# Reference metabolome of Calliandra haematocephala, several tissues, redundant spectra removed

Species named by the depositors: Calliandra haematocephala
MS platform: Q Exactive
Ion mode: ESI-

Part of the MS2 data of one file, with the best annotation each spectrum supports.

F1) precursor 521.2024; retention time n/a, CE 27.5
521.2030 <45> = C26H33O11- (precursor), 373.2592 <14>, 331.0671 <17> = C13H15O10-, 271.0457 <100> = C11H11O8-, 211.0247 <60> = C9H7O6-, 169.0142 <44> = C7H5O5-, 168.0064 <12> = C7H4O5-•, 125.0245 <28> = C6H5O3-, 61.9883 <34>, 59.0138 <13> = C2H3O2-
Annotation: Ion formula C26H33O11-; adduct and structure open. Class: Fatty Acyls. (p = 0.98)

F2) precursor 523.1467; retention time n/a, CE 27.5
523.1452 <42> = C24H27O13- (precursor), 479.1550 <10> = C23H27O11- loss of CO2, 343.0663 <12>, 325.0554 <13>, 173.0454 <28> = C7H9O5-, 169.0142 <100> = C7H5O5-, 155.0350 <18> = C7H7O4-, 153.0922 <20> = C9H13O2-, 125.0245 <61> = C6H5O3-, 59.0138 <13> = C2H3O2-
Annotation: Ion formula C24H27O13-; adduct and structure open. (p = 0.90)

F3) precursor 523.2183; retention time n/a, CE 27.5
523.2184 <100> = C26H35O11- (precursor), 375.2746 <8>, 271.0458 <18>, 211.0247 <17> = C9H7O6-, 169.0142 <26> = C7H5O5-, 151.0035 <9>, 139.0036 <6>, 125.0245 <17> = C6H5O3-, 123.0088 <12>, 59.0138 <7> = C2H3O2-
Annotation: Level 3: C26H36O11 | [M-H]- | C1(CCC(C)OC2OC(COC(=O)c3cc(O)c(O)c(O)c3)C(O)C(O)C2O)C(C)=CC(=O)CC1(C)C or isomer. Compound class: Lipids and lipid-like molecules / Fatty Acyls.

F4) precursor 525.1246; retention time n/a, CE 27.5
525.1248 <92> = C23H25O14- (precursor), 507.1142 <32> = C23H23O13- loss of H2O, 465.1038 <30> = C21H21O12- loss of C2H4O2, 313.0564 <49> = C13H13O9-, 169.0142 <100> = C7H5O5-, 151.0399 <15> = C8H7O3-, 149.0608 <12> = C9H9O2-, 136.0167 <14> = C7H4O3-•, 134.0374 <23> = C8H6O2-•, 125.0245 <70> = C6H5O3-
Annotation: Ion formula C23H25O14-; adduct and structure open. (p = 1.00)

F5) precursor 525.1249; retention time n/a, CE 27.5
525.1232 <22> = C23H25O14- (precursor), 507.1144 <51> = C23H23O13- loss of H2O, 495.1142 <24> = C22H23O13- loss of CH2O, 465.1047 <19> = C21H21O12- loss of C2H4O2, 313.0566 <74> = C13H13O9-, 181.0507 <23> = C9H9O4-, 169.0143 <100> = C7H5O5-, 163.0402 <17> = C9H7O3-, 153.0557 <13> = C8H9O3-, 125.0245 <80> = C6H5O3-
Annotation: Ion formula C23H25O14-; adduct and structure open. (p = 1.00)

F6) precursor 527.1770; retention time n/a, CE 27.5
527.1761 <100> = C24H31O13- (precursor), 509.1659 <36> = C24H29O12- loss of H2O, 483.1873 <40> = C23H31O11- loss of CO2, 375.1658 <37> = C17H27O9-, 271.0459 <40> = C11H11O8-, 211.0249 <27> = C9H7O6-, 169.0143 <44> = C7H5O5-, 125.0245 <39> = C6H5O3-, 71.0138 <26> = C3H3O2-, 59.0138 <34> = C2H3O2-
Annotation: Ion formula C24H31O13-; adduct and structure open. (p = 1.00)

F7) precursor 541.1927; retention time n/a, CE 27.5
541.1920 <100> = C25H33O13- (precursor), 169.0140 <16> = C7H5O5-, 168.0064 <63> = C7H4O5-•, 149.9959 <33>, 125.0245 <56> = C6H5O3-, 124.0167 <20> = C6H4O3-•, 123.0089 <10>, 71.0137 <6> = C3H3O2-, 61.9883 <10>, 59.0138 <19> = C2H3O2-
Annotation: Ion formula C25H33O13-; adduct and structure open. (p = 0.99)

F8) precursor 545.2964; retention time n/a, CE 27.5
526.4327 <19>, 403.2354 <24> = C20H35O8-, 309.2058 <29>, 291.1964 <100> = C18H27O3-, 253.0929 <18> = C9H17O8-, 185.9373 <17>, 159.1024 <21> = C8H15O3-, 125.0977 <38> = C8H13O-, 61.9884 <16>, 59.0137 <31> = C2H3O2-
Annotation: Ion formula C27H45O11-; adduct and structure open. (p = 0.96)
